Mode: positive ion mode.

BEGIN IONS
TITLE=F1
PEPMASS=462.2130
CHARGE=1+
311.1121 6 C15H19O7+
165.0550 5 C9H9O3+
149.0600 17 C9H9O2+
147.0653 23 C6H11O4+
135.0805 17 C9H11O+
133.0649 28 C9H9O+
129.0546 12 C6H9O3+
121.0647 6 C8H9O+
120.0892 4
119.0857 100 C9H11+
111.0443 7 C6H7O2+
107.0857 7 C8H11+
99.0443 4
85.0285 5 C4H5O2+
83.0492 6 C5H7O+
81.0338 4 C5H5O+
69.0339 24 C4H5O+
57.0340 4
END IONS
Ion C24H32NO8+, likely [M+NH4]+ of C24H28O8; structure open. It comes off at 3.2 min.

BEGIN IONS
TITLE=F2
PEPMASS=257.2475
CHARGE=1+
240.1961 39
194.1908 10
193.1386 9
137.1327 11 C10H17+
123.1169 35 C9H15+
111.1170 13 C8H15+
109.1013 56 C8H13+
102.0915 18
97.1013 41 C7H13+
95.0856 100 C7H11+
85.0651 8 C5H9O+
83.0857 63 C6H11+
81.0701 81 C6H9+
71.0495 10 C4H7O+
69.0703 54 C5H9+
67.0546 36 C5H7+
57.0704 16 C4H9+
55.0548 21 C4H7+
END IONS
Ion formula C16H33O2+; adduct and structure open. It comes off at 3.3 min.
Possible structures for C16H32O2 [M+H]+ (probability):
  16-hydroxyhexadecan-2-one, CC(=O)CCCCCCCCCCCCCCO: 9%
  OCCCCCCC=CCCCCCCCCO (in silico): 8%
  something else: 83%

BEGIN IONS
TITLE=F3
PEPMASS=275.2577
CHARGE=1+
257.2480 11 C16H33O2+
202.1077 14
137.1323 16 C10H17+
133.1016 10
123.1168 52 C9H15+
111.1166 16 C8H15+
109.1013 69 C8H13+
105.0702 10
97.1013 54 C7H13+
95.0856 100 C7H11+
85.0650 10 C5H9O+
83.0857 71 C6H11+
81.0701 88 C6H9+
71.0495 14 C4H7O+
69.0702 62 C5H9+
67.0546 39 C5H7+
57.0704 17 C4H9+
55.0546 19 C4H7+
END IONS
Ion C16H35O3+, likely [M+H]+ of C16H34O3; structure open. It comes off at 3.3 min.

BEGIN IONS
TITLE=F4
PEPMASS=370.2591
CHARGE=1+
187.1482 45
145.1012 45 C11H13+
139.0754 56 C8H11O2+
133.1013 49 C10H13+
131.0856 64 C10H11+
119.0857 50 C9H11+
117.0699 53 C9H9+
107.0855 47 C8H11+
105.0700 48 C8H9+
99.0442 100
95.0856 62 C7H11+
93.0700 68 C7H9+
91.0542 56 C7H7+
87.0442 63 C4H7O2+
81.0701 77 C6H9+
79.0544 46 C6H7+
71.0495 62 C4H7O+
67.0546 51 C5H7+
END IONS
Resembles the [M+NH4]+ spectrum of 7-hydroxy-1,4a-dimethyl-9-oxo-7-propan-2-yl-2,3,4,4b,5,6,10,10a-octahydrophenanthrene-1-carboxylic acid (CC(C)C1(O)C=C2C(=O)CC3C(C)(C(=O)O)CCCC3(C)C2CC1, m/z 352.2482); the precursor differs by +H2O. Ion formula C20H36NO5+. The scaffold is a hypothesis. It comes off at 3.3 min.

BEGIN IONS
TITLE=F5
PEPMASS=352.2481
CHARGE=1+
352.2499 3 precursor
306.2060 3
165.0551 3
156.1099 5
155.1069 100 C9H15O2+
121.1013 3
116.0706 7 C5H10NO2+
113.0962 23 C7H13O+
111.0805 2
109.1012 3
109.0646 3
107.0860 3
97.0650 12 C6H9O+
95.0857 8 C7H11+
93.0702 3
81.0702 4
70.0656 7 C4H8N+
69.0339 3
END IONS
Ion formula C20H34NO4+; adduct and structure open. It comes off at 3.3 min.

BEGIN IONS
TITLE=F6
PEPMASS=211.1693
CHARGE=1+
193.1589 25 C13H21O+
175.1483 56 C13H19+
147.1167 20 C11H15+
133.1013 40 C10H13+
119.0857 37
109.1013 57 C8H13+
107.0857 20 C8H11+
105.0700 18 C8H9+
97.1013 27 C7H13+
95.0856 100 C7H11+
93.0700 30 C7H9+
91.0544 19 C7H7+
83.0857 54 C6H11+
81.0701 58 C6H9+
81.0337 22 C5H5O+
69.0703 37 C5H9+
67.0546 46 C5H7+
55.0548 36 C4H7+
END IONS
Ion formula C13H23O2+; adduct and structure open. It comes off at 3.3 min.

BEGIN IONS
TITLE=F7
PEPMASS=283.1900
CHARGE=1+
265.1800 100 C16H25O3+
247.1698 50 C16H23O2+
219.1748 30 C15H23O+
165.1274 27 C11H17O+
149.0963 24 C10H13O+
145.1015 25 C11H13+
135.0808 23 C9H11O+
133.1014 23 C10H13+
119.0494 88 C8H7O+
109.1012 38 C8H13+
107.0857 34 C8H11+
99.0807 35 C6H11O+
95.0856 57 C7H11+
93.0699 45 C7H9+
89.0599 28
81.0701 57 C6H9+
71.0496 24 C4H7O+
67.0547 35 C5H7+
END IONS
Ion C16H27O4+, likely [M+H]+ of C16H26O4; structure open. It comes off at 3.3 min.

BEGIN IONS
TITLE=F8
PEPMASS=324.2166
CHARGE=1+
156.1103 4
155.1068 100 C9H15O2+
137.0962 3
113.0962 30 C7H13O+
109.0649 3
97.0649 13 C6H9O+
95.0856 9 C7H11+
93.0701 2
81.0700 2
END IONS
Ion C18H30NO4+, likely [M+NH4]+ of C18H26O4; structure open. It comes off at 3.3 min.

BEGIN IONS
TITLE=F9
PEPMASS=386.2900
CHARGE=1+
202.1070 8 C9H16NO4+
147.0802 9 C10H11O+
135.0804 10 C9H11O+
133.1012 21 C10H13+
125.0963 9 C8H13O+
123.1169 34 C9H15+
123.0808 9 C8H11O+
121.1010 19 C9H13+
109.0652 9 C7H9O+
107.0856 18 C8H11+
105.0700 11 C8H9+
102.0915 100
97.0649 9 C6H9O+
95.0856 30 C7H11+
93.0701 10 C7H9+
81.0703 38 C6H9+
79.0545 9 C6H7+
67.0546 11 C5H7+
END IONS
Ion formula C21H40NO5+; adduct and structure open. It comes off at 3.3 min.

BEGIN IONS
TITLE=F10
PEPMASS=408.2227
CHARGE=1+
305.1581 4
273.1338 3
219.1234 5 C10H19O5+
205.1074 7 C9H17O5+
201.1119 6 C10H17O4+
187.0967 10 C9H15O4+
173.0811 10 C8H13O4+
169.0862 18 C9H13O3+
155.0704 16 C8H11O3+
119.0705 15 C5H11O3+
115.0756 7 C6H11O2+
105.0548 3
101.0599 42 C5H9O2+
87.0442 25 C4H7O2+
83.0494 51 C5H7O+
69.0339 100 C4H5O+
59.0496 10 C3H7O+
55.0547 4 C4H7+
END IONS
Ion C18H34NO9+, likely [M+NH4]+ of C18H30O9; structure open. It comes off at 3.3 min.

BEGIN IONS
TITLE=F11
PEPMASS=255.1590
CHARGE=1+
255.1590 9 precursor
196.1414 6
195.1381 100 C12H19O2+
193.1588 4
191.1431 4 C13H19O+
175.1483 2
167.1432 9 C11H19O+
153.0911 3
151.1482 12 C11H19+
149.1326 12 C11H17+
139.0754 13 C8H11O2+
137.0962 6 C9H13O+
135.0805 4 C9H11O+
125.0962 5 C8H13O+
111.0805 3
109.1013 18 C8H13+
95.0856 6 C7H11+
57.0703 10 C4H9+
END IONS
Ion C14H23O4+, likely [M+H]+ of C14H22O4; structure open. It comes off at 3.4 min.

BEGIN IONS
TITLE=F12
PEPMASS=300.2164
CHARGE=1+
265.1801 52 C16H25O3+
247.1697 44 C16H23O2+
153.0915 44 C9H13O2+
135.0807 49 C9H11O+
121.1015 86 C9H13+
119.0855 59 C9H11+
109.1013 70 C8H13+
107.0857 63 C8H11+
105.0700 42 C8H9+
99.0806 49 C6H11O+
95.0857 100 C7H11+
93.0700 88 C7H9+
91.0542 55 C7H7+
83.0858 65 C6H11+
81.0700 98 C6H9+
79.0545 53 C6H7+
69.0702 42 C5H9+
67.0546 66 C5H7+
END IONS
Ion formula C16H30NO4+; adduct and structure open. It comes off at 3.4 min.

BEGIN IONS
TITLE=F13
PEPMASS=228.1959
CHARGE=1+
193.1587 25 C13H21O+
175.1483 55 C13H19+
151.1480 11 C11H19+
147.1172 12 C11H15+
135.1171 11 C10H15+
133.1012 20 C10H13+
121.1014 12 C9H13+
119.0857 14 C9H11+
109.1013 57 C8H13+
97.1013 27 C7H13+
97.0650 10 C6H9O+
95.0856 100 C7H11+
93.0700 13 C7H9+
83.0857 41 C6H11+
81.0701 41 C6H9+
69.0702 20 C5H9+
67.0546 29 C5H7+
55.0548 16 C4H7+
END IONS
Ion formula C13H26NO2+; adduct and structure open. It comes off at 3.4 min.

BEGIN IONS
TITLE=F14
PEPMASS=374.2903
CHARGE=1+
275.2024 30 C18H27O2+
149.0965 29 C10H13O+
135.1176 30 C10H15+
135.0807 61 C9H11O+
133.1018 65 C10H13+
123.0809 29 C8H11O+
121.1015 80 C9H13+
121.0653 50 C8H9O+
119.0861 60 C9H11+
111.0808 29 C7H11O+
109.1017 87 C8H13+
107.0860 69 C8H11+
97.0650 60 C6H9O+
95.0860 82 C7H11+
93.0703 83 C7H9+
81.0701 100 C6H9+
69.0703 52 C5H9+
67.0550 61 C5H7+
END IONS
Ion formula C20H40NO5+; adduct and structure open. It comes off at 3.4 min.

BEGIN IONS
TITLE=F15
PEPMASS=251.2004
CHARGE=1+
251.2008 90 precursor
234.0502 31
135.1169 37 C10H15+
133.1012 33 C10H13+
123.1168 38 C9H15+
121.1013 58 C9H13+
109.1013 71 C8H13+
107.0855 41 C8H11+
99.0804 31 C6H11O+
95.0856 94 C7H11+
93.0700 46 C7H9+
85.0649 29 C5H9O+
83.0857 26 C6H11+
81.0701 100 C6H9+
79.0545 33 C6H7+
71.0859 30 C5H11+
67.0546 63 C5H7+
57.0704 28 C4H9+
END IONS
Ion formula C16H27O2+; adduct and structure open. It comes off at 3.4 min.

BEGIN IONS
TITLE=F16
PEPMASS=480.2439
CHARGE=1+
355.2975 2
291.1439 6 C13H23O7+
259.1177 8 C12H19O6+
241.1074 3
205.1071 6 C9H17O5+
187.0972 3
173.0810 11 C8H13O4+
155.0704 35 C8H11O3+
119.0703 8 C5H11O3+
115.0866 14
101.0599 8 C5H9O2+
87.0442 19 C4H7O2+
70.0655 3
69.0339 100 C4H5O+
59.0496 4
END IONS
Ion C21H38NO11+, likely [M+NH4]+ of C21H34O11; structure open. Class: Carboxylic acids and derivatives. It comes off at 3.4 min.
Possible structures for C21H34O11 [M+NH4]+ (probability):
  COC(=O)CC(C)OC(=O)CC(C)OC(=O)CC(C)OC(=O)CC(C)OC(=O)CC(C)O (in silico): 20%
  something else: 80%

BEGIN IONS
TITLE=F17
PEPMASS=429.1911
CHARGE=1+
149.0599 3
147.0654 9 C6H11O4+
135.0805 8 C9H11O+
133.0649 27 C9H9O+
129.0547 7 C6H9O3+
120.0889 3
119.0857 100 C9H11+
111.0442 5 C6H7O2+
107.0856 5 C8H11+
105.0699 4
93.0700 2
85.0285 5 C4H5O2+
83.0494 5 C5H7O+
81.0337 2
69.0338 20 C4H5O+
57.0340 3
END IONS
Ion formula C24H29O7+; adduct and structure open. It comes off at 3.5 min.

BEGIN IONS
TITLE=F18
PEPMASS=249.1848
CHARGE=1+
249.1851 100 precursor
203.1467 19
162.0428 34
147.1171 31 C11H15+
137.0599 24 C8H9O2+
135.1170 26 C10H15+
133.1013 29 C10H13+
133.0652 24 C9H9O+
121.1013 39 C9H13+
119.0859 32 C9H11+
107.0858 33 C8H11+
105.0700 20 C8H9+
95.0856 30 C7H11+
93.0700 56 C7H9+
91.0544 21 C7H7+
81.0702 34 C6H9+
79.0545 30 C6H7+
67.0546 24 C5H7+
END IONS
Ion formula C16H25O2+; adduct and structure open. It comes off at 3.5 min.

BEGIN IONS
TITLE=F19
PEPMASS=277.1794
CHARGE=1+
277.1794 7 precursor
249.1847 4 C16H25O2+
231.1745 7 C16H23O+
203.1796 5 C15H23+
175.1118 5 C12H15O+
161.0963 6 C11H13O+
149.0235 8 C8H5O3+
147.1170 5 C11H15+
137.0599 100 C8H9O2+
135.1170 5 C10H15+
133.1014 3
121.1013 5 C9H13+
111.0442 13 C6H7O2+
109.0649 7 C7H9O+
107.0855 4
95.0856 5 C7H11+
81.0701 12 C6H9+
69.0703 4
END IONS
Ion formula C17H25O3+; adduct and structure open. It comes off at 3.5 min.

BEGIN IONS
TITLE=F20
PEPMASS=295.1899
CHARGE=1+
295.1900 14 precursor
277.1797 35 C17H25O3+
249.1850 10 C16H25O2+
231.1747 11 C16H23O+
203.1797 8 C15H23+
175.1118 5 C12H15O+
161.0963 6 C11H13O+
147.1170 6 C11H15+
137.0599 100 C8H9O2+
135.1168 6 C10H15+
133.1014 4
123.1168 4 C9H15+
121.1012 5 C9H13+
111.0441 14 C6H7O2+
109.0649 4 C7H9O+
95.0857 6 C7H11+
93.0700 4
81.0701 11 C6H9+
END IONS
Ion C17H27O4+, likely [M+H]+ of C17H26O4; structure open. It comes off at 3.5 min.

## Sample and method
Source given for the study: environmental samples
Instrument: Q Exactive
Preparation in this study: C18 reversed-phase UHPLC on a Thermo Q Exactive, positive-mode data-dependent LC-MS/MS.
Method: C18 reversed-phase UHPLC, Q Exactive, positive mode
Study: EMP 500 Metabolomics
Keywords: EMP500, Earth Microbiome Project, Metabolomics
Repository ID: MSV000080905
